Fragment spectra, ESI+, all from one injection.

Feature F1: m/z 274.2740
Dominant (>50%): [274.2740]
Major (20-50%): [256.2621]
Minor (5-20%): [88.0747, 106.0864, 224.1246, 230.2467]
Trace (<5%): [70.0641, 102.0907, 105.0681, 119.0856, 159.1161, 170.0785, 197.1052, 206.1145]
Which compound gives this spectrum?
Ion C16H36NO2+, likely [M+H]+ of C16H35NO2; structure open. Confidence 0.90. It comes off at 331 s.
Annotated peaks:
  70.0641: C4H8N+
  88.0747: C4H10NO+
  102.0907: C5H12NO+
  106.0864: C4H12NO2+
  230.2467: C14H32NO+ loss of C2H4O
  256.2621: C16H34NO+ loss of H2O
  274.2740: C16H36NO2+ precursor
Structure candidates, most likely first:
  Lauryldiethanolamine, CCCCCCCCCCCCN(CCO)CCO as [M+H]+: 37%
  Palmitic acid, CCCCCCCCCCCCCCCC(=O)O as [M+NH4]+: 20%
  something else: 43%

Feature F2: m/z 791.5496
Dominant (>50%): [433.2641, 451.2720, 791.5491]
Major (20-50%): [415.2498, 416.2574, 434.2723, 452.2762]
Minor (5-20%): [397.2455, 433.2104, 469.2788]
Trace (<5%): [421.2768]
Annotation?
No annotation. It comes off at 434 s.

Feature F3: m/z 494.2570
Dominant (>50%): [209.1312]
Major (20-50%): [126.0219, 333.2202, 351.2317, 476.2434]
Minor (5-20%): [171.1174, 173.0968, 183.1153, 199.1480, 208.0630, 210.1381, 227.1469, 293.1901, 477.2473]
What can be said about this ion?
The ion is C26H40NO6S+. Likely class: Steroids and steroid derivatives. Confidence 0.97. It comes off at 289 s.
Annotated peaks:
  126.0219: C2H8NO3S+
  171.1174: C13H15+
  199.1480: C15H19+
  208.0630: C7H14NO4S+
  209.1312: C16H17+
  293.1901: C21H25O+
  333.2202: C24H29O+
  351.2317: C24H31O2+
Structure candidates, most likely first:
  CC(CCC(=O)NCCS(=O)(=O)O)C1CCC2C3C(O)CC4=CC(=O)CCC4(C)C3CC(O)C12C as [M+H-H2O]+ (in silico): 12%
  CC(CCC(=O)NCCS(=O)(=O)O)C1CCC2C3C=CC4=CC(=O)CCC4(C)C3CC(O)C12C as [M+H]+ (in silico): 9%
  something else: 79%

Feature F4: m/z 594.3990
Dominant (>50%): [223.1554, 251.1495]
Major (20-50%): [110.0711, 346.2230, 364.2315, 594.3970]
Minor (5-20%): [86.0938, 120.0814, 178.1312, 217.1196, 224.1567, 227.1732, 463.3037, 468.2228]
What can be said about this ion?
Ion C29H52N7O6+, likely [M+H]+ of C29H51N7O6; structure open. Confidence 0.90. It comes off at 230 s.
Annotated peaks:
  110.0711: C5H8N3+
  120.0814: C8H10N+
  217.1196: C10H13N6+
  223.1554: C11H19N4O+
  251.1495: C12H19N4O2+
  594.3970: C29H52N7O6+ precursor

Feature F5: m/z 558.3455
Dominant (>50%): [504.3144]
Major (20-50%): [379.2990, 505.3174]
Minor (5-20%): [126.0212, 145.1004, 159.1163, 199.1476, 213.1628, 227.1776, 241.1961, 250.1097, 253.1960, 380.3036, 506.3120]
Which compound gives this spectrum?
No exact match. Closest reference: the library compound, CC(CC(=O)NCCS(=O)(=O)O)C1CCC2C3C(O)CC4CC(O)CCC4(C)C3CC(O)C12C ([M+H]+ 502.2833), shifted by +56.0626 (+C4H8). (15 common, 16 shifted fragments) Ion C29H52NO7S+, neutral C29H51NO7S. The scaffold is a hypothesis. It comes off at 326 s.
Annotated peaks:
  126.0212: C2H8NO3S+
  145.1004: C11H13+
  159.1163: C12H15+
  199.1476: C15H19+
  213.1628: C16H21+
  379.2990: C27H39O+
  504.3144: C29H46NO4S+ loss of 3 H2O
  506.3120: C25H48NO7S+ loss of C4H4

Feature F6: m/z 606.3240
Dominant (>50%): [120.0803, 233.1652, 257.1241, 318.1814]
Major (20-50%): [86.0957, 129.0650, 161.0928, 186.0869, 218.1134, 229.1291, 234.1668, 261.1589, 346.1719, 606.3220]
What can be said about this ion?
Ion C28H44N7O8+, likely [M+H]+ of C28H43N7O8; structure open. Likely class: Polypeptides. Confidence 0.98. It comes off at 203 s.
Annotated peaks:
  86.0957: C5H12N+
  120.0803: C8H10N+
  129.0650: C5H9N2O2+
  186.0869: C7H12N3O3+
  218.1134: C8H16N3O4+
  229.1291: C9H17N4O3+
  233.1652: C14H21N2O+
  257.1241: C10H17N4O4+
  261.1589: C15H21N2O2+
  318.1814: C17H24N3O3+
  346.1719: C13H24N5O6+
  606.3220: C28H44N7O8+ precursor

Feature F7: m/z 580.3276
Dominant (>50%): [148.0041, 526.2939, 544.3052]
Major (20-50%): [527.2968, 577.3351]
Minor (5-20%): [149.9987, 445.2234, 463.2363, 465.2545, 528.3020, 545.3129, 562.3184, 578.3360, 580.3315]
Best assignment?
Ion C29H51NNaO7S+, likely [M+Na]+ of C29H51NO7S; structure open. Likely class: Steroids and steroid derivatives. Confidence 0.92. It comes off at 331 s.
Annotated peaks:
  148.0041: C2H7NNaO3S+
  149.9987: C5H5NNaOS+
  463.2363: C23H38NNaO5S+•
  580.3315: C29H51NNaO7S+ precursor
Structure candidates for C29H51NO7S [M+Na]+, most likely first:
  CC(CCCC(C)C1CCC2C3C(O)CC4CC(O)CCC4(C)C3CC(O)C12C)C(=O)NCCS(=O)(=O)O: 30%
  something else: 70%

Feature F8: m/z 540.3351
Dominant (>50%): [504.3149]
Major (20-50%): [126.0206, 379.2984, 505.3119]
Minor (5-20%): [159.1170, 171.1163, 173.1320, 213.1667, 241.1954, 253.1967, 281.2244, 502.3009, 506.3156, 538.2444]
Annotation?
The ion is C29H50NO6S+. Likely class: Steroids and steroid derivatives. Confidence 0.96. It comes off at 328 s.
Annotated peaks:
  159.1170: C12H15+
  171.1163: C13H15+
  173.1320: C13H17+
  213.1667: C13H25S+
  241.1954: C18H25+
  379.2984: C27H39O+
  504.3149: C29H46NO4S+ loss of 2 H2O
Structure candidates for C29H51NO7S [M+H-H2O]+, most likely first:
  CC(CCCC(C)C1CCC2C3C(O)CC4CC(O)CCC4(C)C3CC(O)C12C)C(=O)NCCS(=O)(=O)O: 30%
  CC(CCCC(C)C1CCC2C3C(O)CC4CC(O)CC(O)C4(C)C3CCC12C)C(=O)NCCS(=O)(=O)O: 3%
  something else: 67%

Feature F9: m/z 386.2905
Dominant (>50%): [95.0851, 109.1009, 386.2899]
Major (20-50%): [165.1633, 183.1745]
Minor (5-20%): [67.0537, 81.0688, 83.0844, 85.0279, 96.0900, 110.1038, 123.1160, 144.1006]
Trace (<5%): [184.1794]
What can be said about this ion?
The ion is C21H40NO5+. Confidence 1.00. It comes off at 338 s.
Annotated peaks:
  67.0537: C5H7+
  81.0688: C6H9+
  83.0844: C6H11+
  85.0279: C4H5O2+
  95.0851: C7H11+
  109.1009: C8H13+
  123.1160: C9H15+
  165.1633: C12H21+
  183.1745: C12H23O+
  386.2899: C21H40NO5+ precursor

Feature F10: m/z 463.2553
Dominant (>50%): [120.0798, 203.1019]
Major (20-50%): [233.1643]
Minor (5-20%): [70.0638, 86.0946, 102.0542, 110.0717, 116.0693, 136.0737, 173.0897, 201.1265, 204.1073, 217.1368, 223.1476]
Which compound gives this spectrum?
Ion C23H35N4O6+, likely [M+H]+ of C23H34N4O6; structure open. Likely class: Polypeptides. Confidence 0.94. It comes off at 203 s.
Annotated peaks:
  102.0542: C4H8NO2+
  110.0717: C5H8N3+
  120.0798: C8H10N+
  201.1265: C14H17O+
  203.1019: C8H15N2O4+
  223.1476: C17H19+
  233.1643: C14H21N2O+
Structure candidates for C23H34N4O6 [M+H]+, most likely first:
  CCC(C)C(NC(=O)C(N)Cc1ccccc1)C(=O)N1CCCC1C(=O)NC(CO)C(=O)O (in silico): 7%
  CC(C)CC(NC(=O)C(N)Cc1ccccc1)C(=O)N1CCCC1C(=O)NC(CO)C(=O)O (in silico): 3%
  something else: 90%

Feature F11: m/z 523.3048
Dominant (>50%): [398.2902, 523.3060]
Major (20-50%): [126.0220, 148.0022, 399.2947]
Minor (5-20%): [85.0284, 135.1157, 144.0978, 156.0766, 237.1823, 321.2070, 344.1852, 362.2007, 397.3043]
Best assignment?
Ion C24H47N2O8S+, likely [M+H]+ of C24H46N2O8S; structure open. Confidence 0.91. It comes off at 280 s.
Annotated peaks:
  85.0284: C4H5O2+
  126.0220: C2H8NO3S+
  135.1157: C10H15+
  397.3043: C22H41N2O4+
  398.2902: C22H40NO5+
  523.3060: C24H47N2O8S+ precursor
Structure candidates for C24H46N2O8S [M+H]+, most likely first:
  C[N+](C)(C)CC(CC(=O)[O-])OC(=O)CCCCCCCCCCCCCC(=O)NCCS(=O)(=O)O (in silico): 22%
  something else: 78%

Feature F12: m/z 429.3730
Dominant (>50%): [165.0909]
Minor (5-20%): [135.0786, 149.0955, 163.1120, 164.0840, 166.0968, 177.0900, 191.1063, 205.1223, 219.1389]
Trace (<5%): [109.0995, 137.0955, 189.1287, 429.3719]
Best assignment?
The ion is C29H49O2+. Likely class: Prenol lipids. Confidence 0.98. It comes off at 646 s.
Annotated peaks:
  137.0955: C9H13O+
  149.0955: C10H13O+
  163.1120: C11H15O+
  165.0909: C10H13O2+
  177.0900: C11H13O2+
  191.1063: C12H15O2+
  205.1223: C13H17O2+
  429.3719: C29H49O2+ precursor
Structure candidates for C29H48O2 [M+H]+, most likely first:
  Cc1c(C)c2c(c(C)c1O)CCC(C)(C=CCC(C)CCCC(C)CCCC(C)C)O2: 26%
  something else: 74%

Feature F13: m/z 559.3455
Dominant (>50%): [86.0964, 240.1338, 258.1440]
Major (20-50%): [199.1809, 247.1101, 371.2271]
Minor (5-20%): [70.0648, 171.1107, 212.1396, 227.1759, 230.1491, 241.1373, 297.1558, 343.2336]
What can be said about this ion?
Ion C25H47N6O8+, likely [M+H]+ of C25H46N6O8; structure open. Confidence 0.96. It comes off at 229 s.
Annotated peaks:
  70.0648: C4H8N+
  86.0964: C5H12N+
  199.1809: C11H23N2O+
  212.1396: C10H18N3O2+
  227.1759: C12H23N2O2+
  230.1491: C10H20N3O3+
  240.1338: C11H18N3O3+
  247.1101: C16H13N3+•
  258.1440: C11H20N3O4+
  297.1558: C13H21N4O4+
  343.2336: C16H31N4O4+
  371.2271: C17H31N4O5+

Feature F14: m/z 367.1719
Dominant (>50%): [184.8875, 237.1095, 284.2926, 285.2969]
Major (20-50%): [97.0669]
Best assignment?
Not annotated. It comes off at 587 s.

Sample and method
Organism or sample type: Acinonyx jubatus
MS platform: maXis
Study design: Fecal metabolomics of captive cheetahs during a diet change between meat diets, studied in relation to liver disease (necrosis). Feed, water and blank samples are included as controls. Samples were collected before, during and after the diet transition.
Sample metadata: method: C18 positive ESI maXis; time: Pre-transition; treatment: diet change to new meat diet; material: feces; health: healthy
Title: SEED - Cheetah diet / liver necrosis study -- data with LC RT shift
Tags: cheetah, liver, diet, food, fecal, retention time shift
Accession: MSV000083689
